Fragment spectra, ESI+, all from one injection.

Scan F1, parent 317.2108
81.0699, 394 C6H9+ / 95.0855, 424 C7H11+ / 107.0857, 478 C8H11+ / 109.1012, 682 C8H13+ / 121.1028, 445 / 123.1169, 574 C9H15+ (C11H14O3 lost) / 133.1015, 541 C10H13+ (C10H16O3 lost) / 147.1168, 570 C11H15+ (C9H14O3 lost) / 149.0963, 495 C10H13O+ (C10H16O2 lost) / 165.0909, 779 / 173.1350, 397 / 253.1953, 503 C19H25+ (CH2O2 + H2O lost) / 255.2106, 670 C19H27+ (CH2O3 lost) / 271.2090, 475 / 273.2203, 999 C19H29O+ (CO2 lost) / 299.2047, 381 / 301.2203, 681 / 317.2103, 943 C20H29O3+ (precursor)
Call: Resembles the [M+H-H2O]+ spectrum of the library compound (C=C1CCC2C(C)(C(=O)O)CCCC2(C)C1CCC(=CCO)CO, m/z 319.2268); the precursor differs by -H2. Ion formula C20H29O3+. The scaffold is a hypothesis. Elutes at 266 s.

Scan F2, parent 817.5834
107.0855, 60 C8H11+ / 133.1013, 61 C10H13+ / 145.1012, 62 C11H13+ / 147.1169, 87 C11H15+ / 159.1168, 121 C12H15+ / 161.1323, 83 C12H17+ / 199.1482, 50 C15H19+ / 213.1638, 78 C16H21+ / 231.1740, 50 C16H23O+ / 245.1533, 54 C16H21O2+ / 247.1687, 108 C16H23O2+ / 261.1846, 66 C17H25O2+ / 319.2412, 52 C24H31+ / 337.2518, 102 C24H33O+ / 355.2629, 857 C24H35O2+ / 356.2664, 246 / 373.2735, 999 C24H37O3+ / 374.2769, 295
Call: Composition C48H81O10+; not identified further. Class: Steroids and steroid derivatives. Elutes at 266 s.
Chance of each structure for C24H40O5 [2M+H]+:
- cholic acid, CC(CCC(=O)O)C1CCC2C3C(O)CC4CC(O)CCC4(C)C3CC(O)C12C 0.30
- other 0.70

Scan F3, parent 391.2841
81.0700, 138 C6H9+ / 95.0854, 115 C7H11+ / 105.0699, 161 C8H9+ / 107.0854, 125 C8H11+ / 119.0856, 97 C9H11+ / 133.1013, 168 C10H13+ / 145.1012, 155 C11H13+ / 147.1168, 197 C11H15+ / 149.0233, 311 C8H5O3+ / 159.1167, 363 C12H15+ / 161.1323, 217 C12H17+ / 213.1638, 141 C16H21+ (C8H18O4 lost) / 231.1740, 105 C16H23O+ (C8H16O3 lost) / 337.2517, 159 C24H33O+ (3 H2O lost) / 355.2628, 999 C24H35O2+ (2 H2O lost) / 356.2661, 303 / 373.2734, 418 C24H37O3+ (H2O lost) / 374.2768, 124
Call: Ion C24H39O4+, likely [M+H]+ of C24H38O4; structure open. Class: Steroids and steroid derivatives. Elutes at 268 s.
Chance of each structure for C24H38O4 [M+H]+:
- CC(CCC(=O)O)C1CCC2C3CC(=O)C4CC(O)CCC4(C)C3CCC12C 0.09
- 3beta,7beta-Dihydroxychol-5-en-24-oic Acid, CC(CCC(=O)O)C1CCC2C3C(O)C=C4CC(O)CCC4(C)C3CCC12C 0.05
- other 0.86

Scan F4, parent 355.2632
81.0699, 719 C6H9+ / 95.0854, 510 C7H11+ / 105.0698, 373 C8H9+ / 107.0855, 460 C8H11+ / 109.1012, 395 C8H13+ / 119.0856, 370 C9H11+ / 121.1012, 438 C9H13+ / 133.1012, 469 C10H13+ / 135.1169, 612 C10H15+ / 145.1012, 321 C11H13+ / 147.1168, 591 C11H15+ / 149.1324, 360 C11H17+ / 159.1167, 495 C12H15+ (C12H20O2 lost) / 161.1323, 969 C12H17+ (C12H18O2 lost) / 175.1481, 391 C13H19+ (C11H16O2 lost) / 215.1792, 324 C16H23+ (C8H12O2 lost) / 221.1534, 357 C14H21O2+ (C10H14 lost) / 355.2634, 999 C24H35O2+ (precursor)
Call: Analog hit: ChenoDeoxyCholic acid | CC(CCC(=O)O)C1CCC2C3C(O)CC4CC(O)CCC4(C)C3CCC12C | [M+H-2H2O]+ | delta -2.0157 | -H2. That gives C24H35O2+. Treat the relationship as a lead only. Possibly an in-source product of F2. Elutes at 269 s.

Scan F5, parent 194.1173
58.0655, 199 C3H8N+ (C8H8O2 lost) / 81.0699, 65 C6H9+ (C5H7NO2 lost) / 93.0709, 49 C7H9+ (C4H7NO2 lost) / 95.0864, 31 C7H11+ (C4H5NO2 lost) / 107.0501, 26 C7H7O+ (C4H9NO lost) / 107.0867, 48 / 113.9651, 62 / 121.1025, 26 / 131.9762, 45 / 133.1031, 44 / 135.0442, 564 C8H7O2+ (C3H9N lost) / 135.1169, 117 C10H15+ (CHNO2 lost) / 136.0476, 64 / 177.1295, 33 / 194.1178, 999 C11H16NO2+ (precursor)
Call: Composition C11H16NO2+; not identified further. Elutes at 270 s.
Chance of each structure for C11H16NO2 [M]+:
- (4-carboxyphenyl)methyl-trimethylazanium, C[N+](C)(C)Cc1ccc(C(=O)O)cc1 0.30
- other 0.70

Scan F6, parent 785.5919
81.0700, 286 C6H9+ / 95.0855, 52 C7H11+ / 121.1012, 50 C9H13+ / 133.1013, 49 C10H13+ / 135.1170, 145 C10H15+ / 147.1171, 61 C11H15+ / 149.1325, 59 C11H17+ / 161.1324, 205 C12H17+ / 175.1482, 96 C13H19+ / 181.1223, 47 C11H17O2+ / 189.1641, 60 C14H21+ / 215.1794, 65 C16H23+ / 221.1534, 103 C14H21O2+ / 243.2104, 47 C18H27+ / 275.2000, 69 C18H27O2+ / 339.2675, 69 C24H35O+ / 357.2786, 999 C24H37O2+ / 358.2820, 290
Call: Composition C48H81O8+; not identified further. Class: Steroids and steroid derivatives. Elutes at 272 s.
Chance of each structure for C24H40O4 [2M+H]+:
- Hyodeoxycholic acid, CC(CCC(=O)O)C1CCC2C3CC(O)C4CC(O)CCC4(C)C3CCC12C 0.30
- ChenoDeoxyCholic acid, CC(CCC(=O)O)C1CCC2C3C(O)CC4CC(O)CCC4(C)C3CCC12C 0.12
- CC(CCC(=O)O)C1CCC2C3CCC4CC(O)CCC4(C)C3C(O)CC12C 0.04
- other 0.54

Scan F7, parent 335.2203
81.0700, 385 C6H9+ / 93.0699, 306 C7H9+ / 95.0854, 404 C7H11+ / 107.0855, 325 C8H11+ / 109.1014, 382 C8H13+ / 119.0856, 319 C9H11+ / 121.1012, 592 C9H13+ / 123.1171, 332 C9H15+ / 145.1012, 724 C11H13+ (C9H18O4 lost) / 147.1169, 718 C11H15+ (C9H16O4 lost) / 163.1117, 941 C11H15O+ (C9H16O3 lost) / 180.1047, 375 / 181.1224, 440 C11H17O2+ (C9H14O2 lost) / 253.1950, 574 C19H25+ (CH6O4 lost) / 271.2048, 999 C19H27O+ (CH2O2 + H2O lost) / 289.2153, 527 C19H29O2+ (CH2O2 lost) / 299.1998, 367 C20H27O2+ (2 H2O lost) / 317.2166, 569
Call: Ion C20H31O4+, likely [M+H]+ of C20H30O4; structure open. Elutes at 274 s.
Chance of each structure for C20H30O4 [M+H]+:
- C=CC1(C)CC(O)C2(CCC3C(C)(C(=O)O)CCCC3(C)C2=O)C1 0.14
- CC1(C(=O)O)CCCC2(C)C3CCC4CC3(CCC12)CC4C(=O)O 0.06
- CC(C)C1=CC23CCC4C(C)(C(=O)O)CCCC4(C)C2CC1OO3 0.05
- CC1C(=O)C23CCC4C(C)(C(=O)O)CCCC4(C)C2(O)CCC1C3 0.04
- Agathic acid, C=C1CCC2C(C)(C(=O)O)CCCC2(C)C1CCC(C)=CC(=O)O 0.03
- other 0.68

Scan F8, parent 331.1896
67.0545, 187 C5H7+ / 81.0700, 366 C6H9+ / 95.0855, 428 C7H11+ / 107.0857, 184 C8H11+ / 109.1013, 352 C8H13+ / 119.0870, 201 / 121.1011, 256 C9H13+ / 133.1029, 213 / 135.1188, 176 / 147.1172, 178 C11H15+ (C9H12O4 lost) / 161.1326, 367 C12H17+ (C8H10O4 lost) / 179.1434, 279 C12H19O+ (C8H8O3 lost) / 203.1068, 498 C13H15O2+ (C7H12O2 lost) / 267.1735, 255 C19H23O+ (CH2O2 + H2O lost) / 269.1892, 187 C19H25O+ (CH2O3 lost) / 279.2317, 384 / 285.1838, 399 C19H25O2+ (CH2O2 lost) / 331.1890, 999 C20H27O4+ (precursor)
Call: Ion C20H27O4+, likely [M+H]+ of C20H26O4; structure open. Elutes at 274 s.

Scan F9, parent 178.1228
57.0343, 41 C3H5O+ (C8H11N lost) / 58.0656, 206 C3H8N+ (C8H8O lost) / 88.0215, 67 / 91.0542, 156 C7H7+ (C4H9NO lost) / 119.0492, 485 C8H7O+ (C3H9N lost) / 119.0866, 26 C9H11+ (C2H5NO lost) / 120.0526, 60 / 155.9753, 21 / 178.1227, 999 C11H16NO+ (precursor)
Call: Composition C11H16NO+; not identified further. Elutes at 275 s.
Chance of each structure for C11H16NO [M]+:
- (3-formylphenyl)methyl-trimethylazanium, C[N+](C)(C)Cc1cccc(C=O)c1 0.28
- (2-formylphenyl)methyl-trimethylazanium, C[N+](C)(C)Cc1ccccc1C=O 0.27
- trimethyl(phenacyl)azanium, C[N+](C)(C)CC(=O)c1ccccc1 0.16
- (4-formylphenyl)methyl-trimethylazanium, C[N+](C)(C)Cc1ccc(C=O)cc1 0.04
- other 0.25

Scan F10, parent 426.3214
95.0855, 62 C7H11+ / 107.0855, 91 C8H11+ / 121.1012, 71 C9H13+ / 133.1012, 77 C10H13+ / 145.1012, 89 C11H13+ / 147.1168, 127 C11H15+ / 159.1167, 128 C12H15+ / 161.1324, 123 C12H17+ / 211.1481, 63 / 213.1638, 95 C16H21+ / 231.1739, 77 / 247.1686, 110 / 261.1844, 71 / 337.2517, 80 C24H33O+ (H11NO4 lost) / 355.2628, 885 C24H35O2+ (H9NO3 lost) / 356.2662, 279 / 373.2735, 999 C24H37O3+ (2 H2O + NH3 lost) / 374.2769, 298
Call: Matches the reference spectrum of cholic acid. Formula C24H40O5, ion [M+NH4]+, structure CC(CCC(=O)O)C1CCC2C3C(O)CC4CC(O)CCC4(C)C3CC(O)C12C. Elutes at 276 s.

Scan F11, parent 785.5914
81.0700, 58 C6H9+ / 95.0855, 57 C7H11+ / 121.1012, 57 C9H13+ / 135.1170, 90 C10H15+ / 147.1168, 77 C11H15+ / 149.1324, 62 C11H17+ / 161.1322, 66 C12H17+ / 175.1483, 64 C13H19+ / 195.1385, 48 C12H19O2+ / 201.1670, 49 / 215.1795, 70 C16H23+ / 243.2106, 53 C18H27+ / 261.1844, 62 C17H25O2+ / 321.2571, 50 C24H33+ / 339.2679, 119 C24H35O+ / 357.2785, 999 C24H37O2+ / 358.2820, 286 / 375.2883, 50 C24H39O3+
Call: Composition C48H81O8+; not identified further. Class: Steroids and steroid derivatives. Elutes at 284 s.
Chance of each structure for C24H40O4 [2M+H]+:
- Deoxycholic acid, CC(CCC(=O)O)C1CCC2C3CCC4CC(O)CCC4(C)C3CC(O)C12C 0.30
- ChenoDeoxyCholic acid, CC(CCC(=O)O)C1CCC2C3C(O)CC4CC(O)CCC4(C)C3CCC12C 0.13
- Hyodeoxycholic acid, CC(CCC(=O)O)C1CCC2C3CC(O)C4CC(O)CCC4(C)C3CCC12C 0.05
- CC(CCC(=O)O)C1CCC2C3CCC4CC(O)CCC4(C)C3C(O)CC12C 0.04
- 1beta,3alpha-Dihydroxy-5beta-cholan-24-oic Acid, CC(CCC(=O)O)C1CCC2C3CCC4CC(O)CC(O)C4(C)C3CCC12C 0.03
- other 0.45

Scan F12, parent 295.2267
67.0546, 286 C5H7+ / 71.0859, 186 C5H11+ / 81.0700, 368 C6H9+ / 93.0699, 209 C7H9+ / 95.0855, 375 C7H11+ / 97.1013, 184 C7H13+ (C11H18O3 lost) / 99.0804, 190 C6H11O+ (C12H20O2 lost) / 107.0856, 225 C8H11+ (C10H20O3 lost) / 109.1013, 213 C8H13+ (C10H18O3 lost) / 119.0856, 184 C9H11+ (C9H20O3 lost) / 121.1027, 225 / 133.0650, 999 C9H9O+ (C9H22O2 lost) / 133.1030, 176 / 137.0962, 165 C9H13O+ (C9H18O2 lost) / 151.1137, 172 / 224.1241, 210 / 233.1295, 170 / 277.2158, 324 C18H29O2+ (H2O lost)
Call: Ion C18H31O3+, likely [M+H]+ of C18H30O3; structure open. Elutes at 285 s.

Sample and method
Organism or sample type: Mus musculus
MS platform: Q-Exactive
Preparation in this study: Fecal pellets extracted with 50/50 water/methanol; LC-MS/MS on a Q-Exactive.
Setting: On counter
Cage: 11
Extract: 50/50 water/methanol
Latitude and longitude as deposited: 32.84 N, 117.26 W
Genotype: LDLR knockout
Treatment: room air control
Time: collection 6
Dose: 4 weeks
Medium: high-fat diet
Material: feces
Study: Mouse Fecal Metabolites
Keywords: Mouse, Fecal, Feces
